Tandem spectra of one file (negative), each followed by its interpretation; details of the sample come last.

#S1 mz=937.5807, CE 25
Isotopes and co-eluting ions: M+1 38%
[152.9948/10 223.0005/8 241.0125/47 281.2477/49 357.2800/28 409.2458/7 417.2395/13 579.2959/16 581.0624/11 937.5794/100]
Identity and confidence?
Fragments are those of a phosphatidylinositol. Mass fits PI 18:1_24:5, C51H87O13P, as [M-H]-. tR 488 s.
Peak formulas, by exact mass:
223.0005 C6H8O7P-
241.0125 C6H10O8P-
281.2477 C18H33O2-
357.2800 C24H37O2-
937.5794 precursor

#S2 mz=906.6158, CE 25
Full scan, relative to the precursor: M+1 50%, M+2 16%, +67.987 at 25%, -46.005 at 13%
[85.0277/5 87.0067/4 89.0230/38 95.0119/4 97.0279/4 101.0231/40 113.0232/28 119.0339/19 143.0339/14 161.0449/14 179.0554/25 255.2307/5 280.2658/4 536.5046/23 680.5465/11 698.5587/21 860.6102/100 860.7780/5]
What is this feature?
The ion is C47H88NO15-. Class: Sphingolipids. tR 482 s.
Peak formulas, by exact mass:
161.0449 C6H9O5-
179.0554 C6H11O6-
536.5046 C34H66NO3-
680.5465 C40H74NO7-
698.5587 C40H76NO8-
860.6102 C46H86NO13- (CH2O2 lost)

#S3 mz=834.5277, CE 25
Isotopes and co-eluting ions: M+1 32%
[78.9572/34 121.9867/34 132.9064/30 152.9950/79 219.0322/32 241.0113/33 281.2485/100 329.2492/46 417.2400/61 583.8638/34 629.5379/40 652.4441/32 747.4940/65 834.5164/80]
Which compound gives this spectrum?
[M-H]- of PS 18:1_22:5, C46H78NO10P (rule-based lipid annotation). Chain lengths come from the fragments; sn-positions and double-bond positions are open. tR 449 s.
Peak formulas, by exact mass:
152.9950 C3H6O5P-
241.0113 C6H10O8P-
281.2485 C18H33O2-
329.2492 C22H33O2-
417.2400 C21H38O6P-
629.5379 C40H71NO4-•

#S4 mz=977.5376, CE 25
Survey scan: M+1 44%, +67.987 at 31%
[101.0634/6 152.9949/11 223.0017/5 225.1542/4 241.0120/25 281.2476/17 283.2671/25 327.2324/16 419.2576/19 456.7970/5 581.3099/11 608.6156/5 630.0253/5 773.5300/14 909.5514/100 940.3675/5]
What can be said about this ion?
[M-H+HCOONa]- of PI 40:6, C49H83O13P. Another ion of the same compound would help confirm this. tR 478 s.
Peak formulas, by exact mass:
281.2476 C18H33O2-
327.2324 C22H31O2-
909.5514 C49H82O13P- (CHNaO2 lost)

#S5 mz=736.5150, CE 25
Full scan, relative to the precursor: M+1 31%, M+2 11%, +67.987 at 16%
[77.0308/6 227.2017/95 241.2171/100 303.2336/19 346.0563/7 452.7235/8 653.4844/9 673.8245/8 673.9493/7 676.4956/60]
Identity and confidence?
Fragments are those of a phosphatidylcholine. Mass fits PC 14:0_15:0, C37H74NO8P, as [M+HCOO]-. tR 455 s.
Peak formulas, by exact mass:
227.2017 C14H27O2-
241.2171 C15H29O2-
303.2336 C20H31O2-

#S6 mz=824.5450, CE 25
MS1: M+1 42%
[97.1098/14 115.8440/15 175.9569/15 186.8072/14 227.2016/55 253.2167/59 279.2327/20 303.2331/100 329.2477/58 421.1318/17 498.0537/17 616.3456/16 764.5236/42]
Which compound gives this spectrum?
phosphatidylcholine; PC 36:5; C44H78NO8P; [M+HCOO]-. Only the total of carbons and double bonds is known. tR 440 s.
Peak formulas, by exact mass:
227.2016 C14H27O2-
253.2167 C16H29O2-
279.2327 C18H31O2-
303.2331 C20H31O2-
329.2477 C22H33O2-
764.5236 C43H75NO8P- (C2H4O2 lost)

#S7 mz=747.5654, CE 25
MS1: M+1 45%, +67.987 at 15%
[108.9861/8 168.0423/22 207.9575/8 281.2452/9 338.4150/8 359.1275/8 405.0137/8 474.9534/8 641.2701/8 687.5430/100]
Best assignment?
Level 3: SM 34:1;O2 | C39H79N2O6P | [M+HCOO]-. Only the total of carbons and double bonds is known. tR 451 s.
Peak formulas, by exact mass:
168.0423 C4H11NO4P-
687.5430 C38H76N2O6P- (C2H4O2 lost)

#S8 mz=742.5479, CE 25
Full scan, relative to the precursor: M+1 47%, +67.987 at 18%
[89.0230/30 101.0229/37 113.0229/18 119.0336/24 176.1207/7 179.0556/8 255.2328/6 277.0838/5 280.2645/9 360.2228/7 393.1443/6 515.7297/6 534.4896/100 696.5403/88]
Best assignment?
The ion is C41H76NO10-. tR 450 s.
Peak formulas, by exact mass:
179.0556 C6H11O6-
255.2328 C16H31O2-
280.2645 C18H34NO-
534.4896 C34H64NO3-
696.5403 C40H74NO8- (CH2O2 lost)

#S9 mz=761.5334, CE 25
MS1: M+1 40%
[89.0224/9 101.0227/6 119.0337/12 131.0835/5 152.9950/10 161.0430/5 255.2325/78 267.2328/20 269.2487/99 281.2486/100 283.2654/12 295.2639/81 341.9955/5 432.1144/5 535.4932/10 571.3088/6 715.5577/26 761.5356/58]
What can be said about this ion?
Fragments are those of a phosphatidylglycerol (or its isomer BMP). Mass fits PG 35:1, C41H79O10P, as [M-H]-. Only the total of carbons and double bonds is known. tR 490 s.
Peak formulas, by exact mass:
152.9950 C3H6O5P-
255.2325 C16H31O2-
267.2328 C17H31O2-
269.2487 C17H33O2-
281.2486 C18H33O2-
295.2639 C19H35O2-
761.5356 precursor

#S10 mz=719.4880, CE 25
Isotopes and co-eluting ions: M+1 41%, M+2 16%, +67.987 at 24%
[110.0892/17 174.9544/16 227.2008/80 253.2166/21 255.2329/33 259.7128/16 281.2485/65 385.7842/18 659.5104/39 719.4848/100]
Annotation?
Ion C38H72O10P-, likely [M-H]- of C38H73O10P; structure open. tR 441 s.
Peak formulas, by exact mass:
227.2008 C14H27O2-
253.2166 C16H29O2-
255.2329 C16H31O2-
281.2485 C18H33O2-
719.4848 precursor

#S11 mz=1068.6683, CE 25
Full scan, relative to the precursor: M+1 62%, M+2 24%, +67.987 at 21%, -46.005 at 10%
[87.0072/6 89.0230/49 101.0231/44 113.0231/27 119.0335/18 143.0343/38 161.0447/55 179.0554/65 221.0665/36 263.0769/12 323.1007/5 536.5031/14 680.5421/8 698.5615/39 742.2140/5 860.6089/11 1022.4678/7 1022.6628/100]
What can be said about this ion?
The ion is C53H98NO20-. Class: Sphingolipids. tR 466 s.
Peak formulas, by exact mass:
143.0343 C6H7O4-
161.0447 C6H9O5-
179.0554 C6H11O6-
221.0665 C8H13O7-
263.0769 C10H15O8-
860.6089 C46H86NO13-
1022.6628 C52H96NO18- (CH2O2 lost)

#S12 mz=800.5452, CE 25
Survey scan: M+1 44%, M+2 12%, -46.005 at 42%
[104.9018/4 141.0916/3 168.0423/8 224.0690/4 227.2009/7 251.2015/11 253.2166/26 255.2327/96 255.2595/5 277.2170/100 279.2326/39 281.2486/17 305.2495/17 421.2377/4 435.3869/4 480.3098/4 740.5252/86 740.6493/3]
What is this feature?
Head-group and chain ions give phosphatidylcholine: PC 16:0_18:3, C42H78NO8P, [M+HCOO]-. tR 469 s.
Peak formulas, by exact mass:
168.0423 C4H11NO4P-
227.2009 C14H27O2-
251.2015 C16H27O2-
253.2166 C16H29O2-
255.2327 C16H31O2-
277.2170 C18H29O2-
279.2326 C18H31O2-
281.2486 C18H33O2-
421.2377 C27H33O4-
480.3098 C23H47NO7P-
740.5252 C41H75NO8P- (C2H4O2 lost)

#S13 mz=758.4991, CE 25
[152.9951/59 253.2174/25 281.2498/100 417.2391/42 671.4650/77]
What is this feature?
Head-group and chain ions give phosphatidylserine: PS 16:1_18:1, C40H74NO10P, [M-H]-. Chain lengths come from the fragments; sn-positions and double-bond positions are open. tR 447 s.
Peak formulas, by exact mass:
152.9951 C3H6O5P-
253.2174 C16H29O2-
671.4650 C37H68O8P- (C3H5NO2 lost)

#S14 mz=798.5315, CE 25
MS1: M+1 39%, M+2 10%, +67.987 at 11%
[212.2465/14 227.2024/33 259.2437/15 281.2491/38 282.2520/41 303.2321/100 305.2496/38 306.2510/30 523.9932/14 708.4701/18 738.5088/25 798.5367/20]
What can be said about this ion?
PC 14:0_20:4, C42H76NO8P, [M+HCOO]-; phosphatidylcholine by its class-specific fragments. tR 439 s.
Peak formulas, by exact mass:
227.2024 C14H27O2-
259.2437 C19H31-
281.2491 C18H33O2-
303.2321 C20H31O2-
738.5088 C41H73NO8P- (C2H4O2 lost)
798.5367 precursor

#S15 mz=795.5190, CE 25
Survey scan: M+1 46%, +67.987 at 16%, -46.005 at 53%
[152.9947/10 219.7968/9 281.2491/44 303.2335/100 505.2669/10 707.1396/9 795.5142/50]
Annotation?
phosphatidylglycerol (or its isomer BMP); PG 18:1_20:4; C44H77O10P; [M-H]-. Double-bond positions are not determined. tR 454 s.
Peak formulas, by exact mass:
281.2491 C18H33O2-
303.2335 C20H31O2-
795.5142 precursor

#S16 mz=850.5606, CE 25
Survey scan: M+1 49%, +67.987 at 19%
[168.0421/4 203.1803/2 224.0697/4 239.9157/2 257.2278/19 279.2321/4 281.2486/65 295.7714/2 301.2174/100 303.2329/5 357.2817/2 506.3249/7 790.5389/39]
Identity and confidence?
Level 3: PC 18:1_20:5 | C46H80NO8P | [M+HCOO]-. tR 464 s.
Peak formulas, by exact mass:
257.2278 C19H29-
279.2321 C18H31O2-
281.2486 C18H33O2-
301.2174 C20H29O2-
303.2329 C20H31O2-
506.3249 C25H49NO7P-
790.5389 C45H77NO8P- (C2H4O2 lost)

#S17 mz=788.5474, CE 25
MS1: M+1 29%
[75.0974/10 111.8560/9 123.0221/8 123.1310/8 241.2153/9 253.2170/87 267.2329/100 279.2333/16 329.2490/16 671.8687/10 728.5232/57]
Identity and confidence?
phosphatidylcholine; PC 16:1_17:1; C41H78NO8P; [M+HCOO]-. Chain lengths come from the fragments; sn-positions and double-bond positions are open. tR 476 s.
Peak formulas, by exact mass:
123.0221 C3H8O3P-
253.2170 C16H29O2-
267.2329 C17H31O2-
279.2333 C18H31O2-
329.2490 C22H33O2-
728.5232 C40H75NO8P- (C2H4O2 lost)

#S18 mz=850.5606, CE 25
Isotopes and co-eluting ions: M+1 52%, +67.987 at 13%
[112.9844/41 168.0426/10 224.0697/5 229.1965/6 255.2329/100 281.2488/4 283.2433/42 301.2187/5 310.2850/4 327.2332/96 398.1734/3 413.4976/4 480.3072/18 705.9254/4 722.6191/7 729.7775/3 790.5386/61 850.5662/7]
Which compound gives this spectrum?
Head-group and chain ions give phosphatidylcholine: PC 16:0_22:6, C46H80NO8P, [M+HCOO]-. Double-bond positions are not determined. tR 489 s.
Peak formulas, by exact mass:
168.0426 C4H11NO4P-
224.0697 C7H15NO5P-
229.1965 C17H25-
255.2329 C16H31O2-
283.2433 C21H31-
327.2332 C22H31O2-
790.5386 C45H77NO8P- (C2H4O2 lost)
850.5662 precursor

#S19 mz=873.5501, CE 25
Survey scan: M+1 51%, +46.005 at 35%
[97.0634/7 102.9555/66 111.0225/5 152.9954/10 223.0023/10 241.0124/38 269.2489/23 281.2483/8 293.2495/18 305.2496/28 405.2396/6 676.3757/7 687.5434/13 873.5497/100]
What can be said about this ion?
[M-H]- of PI 37:3, C46H83O13P (rule-based lipid annotation). Only the total of carbons and double bonds is known. tR 488 s.
Peak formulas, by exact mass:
111.0225 C2H8O3P-
152.9954 C3H6O5P-
241.0124 C6H10O8P-
269.2489 C17H33O2-
281.2483 C18H33O2-
293.2495 C19H33O2-
687.5434 C39H75O9- (C7H7O4P lost)
873.5497 precursor

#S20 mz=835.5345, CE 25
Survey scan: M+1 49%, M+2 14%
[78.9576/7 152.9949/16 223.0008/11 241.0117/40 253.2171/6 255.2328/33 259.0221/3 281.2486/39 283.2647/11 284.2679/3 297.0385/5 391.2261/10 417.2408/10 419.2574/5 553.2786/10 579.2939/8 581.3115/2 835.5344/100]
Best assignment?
[M-H]- of PI 16:0_18:1, C43H81O13P (rule-based lipid annotation). Chain lengths come from the fragments; sn-positions and double-bond positions are open. tR 487 s.
Peak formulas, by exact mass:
152.9949 C3H6O5P-
223.0008 C6H8O7P-
241.0117 C6H10O8P-
253.2171 C16H29O2-
255.2328 C16H31O2-
259.0221 C6H12O9P-
281.2486 C18H33O2-
283.2647 C18H35O2-
297.0385 C9H14O9P-
391.2261 C19H36O6P-
417.2408 C21H38O6P-
419.2574 C21H40O6P-
553.2786 C25H46O11P-
579.2939 C27H48O11P-
835.5344 precursor

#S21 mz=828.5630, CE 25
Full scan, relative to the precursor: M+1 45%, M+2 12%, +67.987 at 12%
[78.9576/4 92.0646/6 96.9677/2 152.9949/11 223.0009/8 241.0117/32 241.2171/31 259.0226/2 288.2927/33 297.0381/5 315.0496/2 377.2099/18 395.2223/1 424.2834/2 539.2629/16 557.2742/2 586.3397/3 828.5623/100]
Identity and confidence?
No confident match or formula. tR 451 s.

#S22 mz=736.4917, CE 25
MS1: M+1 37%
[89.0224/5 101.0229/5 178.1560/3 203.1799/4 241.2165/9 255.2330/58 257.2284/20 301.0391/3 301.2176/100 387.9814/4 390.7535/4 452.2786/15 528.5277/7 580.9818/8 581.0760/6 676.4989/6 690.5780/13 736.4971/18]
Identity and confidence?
Ion C41H71NO8P-, likely [M-H]- of C41H72NO8P; structure open. tR 472 s.
Peak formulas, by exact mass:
203.1799 C15H23-
241.2165 C15H29O2-
255.2330 C16H31O2-
301.2176 C20H29O2-
452.2786 C21H43NO7P-
736.4971 precursor

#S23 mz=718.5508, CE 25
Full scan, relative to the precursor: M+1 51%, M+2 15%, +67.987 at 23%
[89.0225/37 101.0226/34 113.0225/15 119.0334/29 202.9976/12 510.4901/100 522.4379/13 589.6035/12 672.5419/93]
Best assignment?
Ion C39H76NO10-, likely [M+HCOO]- of C38H75NO8; structure open. tR 465 s.
Peak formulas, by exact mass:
510.4901 C32H64NO3-
522.4379 C28H60NO7- (C11H16O3 lost)
672.5419 C38H74NO8- (CH2O2 lost)

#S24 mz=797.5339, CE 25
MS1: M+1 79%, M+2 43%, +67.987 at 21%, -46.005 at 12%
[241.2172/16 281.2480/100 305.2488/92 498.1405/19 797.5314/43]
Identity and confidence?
The ion is C44H78O10P-. tR 447 s.
Peak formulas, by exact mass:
241.2172 C15H29O2-
281.2480 C18H33O2-
305.2488 C20H33O2-
797.5314 precursor

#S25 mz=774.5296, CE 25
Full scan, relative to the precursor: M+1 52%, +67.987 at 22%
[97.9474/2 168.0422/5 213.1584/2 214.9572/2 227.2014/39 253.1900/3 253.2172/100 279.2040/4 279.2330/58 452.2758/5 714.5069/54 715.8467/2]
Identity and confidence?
Lipid: PC 32:2 (C40H76NO8P, [M+HCOO]-). Only the total of carbons and double bonds is known. tR 445 s.
Peak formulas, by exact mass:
168.0422 C4H11NO4P-
227.2014 C14H27O2-
253.2172 C16H29O2-
279.2330 C18H31O2-
714.5069 C39H73NO8P- (C2H4O2 lost)

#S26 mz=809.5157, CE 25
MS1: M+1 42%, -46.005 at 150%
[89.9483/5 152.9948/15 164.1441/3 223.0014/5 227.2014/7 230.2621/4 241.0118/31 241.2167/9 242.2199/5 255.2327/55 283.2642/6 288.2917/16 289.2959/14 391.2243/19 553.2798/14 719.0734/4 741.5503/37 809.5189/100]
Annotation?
PI 16:0_16:0, C41H79O13P, [M-H]-; phosphatidylinositol by its class-specific fragments. tR 481 s.
Peak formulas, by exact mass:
152.9948 C3H6O5P-
223.0014 C6H8O7P-
227.2014 C14H27O2-
241.0118 C6H10O8P-
241.2167 C15H29O2-
255.2327 C16H31O2-
283.2642 C18H35O2-
391.2243 C19H36O6P-
809.5189 precursor

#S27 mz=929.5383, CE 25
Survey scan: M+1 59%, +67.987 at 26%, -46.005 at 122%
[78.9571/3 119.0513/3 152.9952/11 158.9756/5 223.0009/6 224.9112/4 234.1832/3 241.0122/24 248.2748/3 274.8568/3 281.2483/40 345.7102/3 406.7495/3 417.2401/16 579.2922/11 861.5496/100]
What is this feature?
The ion is C46H83NaO15P-. Another ion of the same compound would help confirm this. tR 489 s.
Peak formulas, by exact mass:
281.2483 C18H33O2-

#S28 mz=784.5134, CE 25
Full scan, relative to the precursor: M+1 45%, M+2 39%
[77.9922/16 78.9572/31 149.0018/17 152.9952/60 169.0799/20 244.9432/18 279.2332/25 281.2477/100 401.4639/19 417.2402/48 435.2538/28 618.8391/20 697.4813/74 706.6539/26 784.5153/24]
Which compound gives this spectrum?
Head-group and chain ions give phosphatidylserine: PS 18:1_18:2, C42H76NO10P, [M-H]-. Chain lengths come from the fragments; sn-positions and double-bond positions are open. tR 457 s.
Peak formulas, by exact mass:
149.0018 C4H6O4P-
152.9952 C3H6O5P-
279.2332 C18H31O2-
281.2477 C18H33O2-
417.2402 C21H38O6P-
435.2538 C24H38NO4P-•
697.4813 C39H70O8P- (C3H5NO2 lost)
784.5153 precursor

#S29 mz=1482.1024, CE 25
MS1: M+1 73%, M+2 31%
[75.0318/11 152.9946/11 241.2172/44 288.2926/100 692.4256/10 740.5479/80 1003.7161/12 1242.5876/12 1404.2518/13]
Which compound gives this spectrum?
No confident match or formula. tR 475 s.

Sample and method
Source: Homo sapiens
Acquired on: Thermo Q Exactive Orbitrap
Preparation in this study: Cell pellets extracted with methanol-chloroform, organic phase dried and reconstituted in 50% isopropanol/acetonitrile; reversed-phase C18 UPLC (CSH), Q Exactive Orbitrap, DDA, positive and negative modes.
Extract: methanol-chloroform lipid extraction
Medium: DMEM with 10% fetal bovine serum
Genotype: STBD1 knockdown (shSTBD1)
Material: renal cancer cells
Strain: RCC4
Method: negative ion mode
Title: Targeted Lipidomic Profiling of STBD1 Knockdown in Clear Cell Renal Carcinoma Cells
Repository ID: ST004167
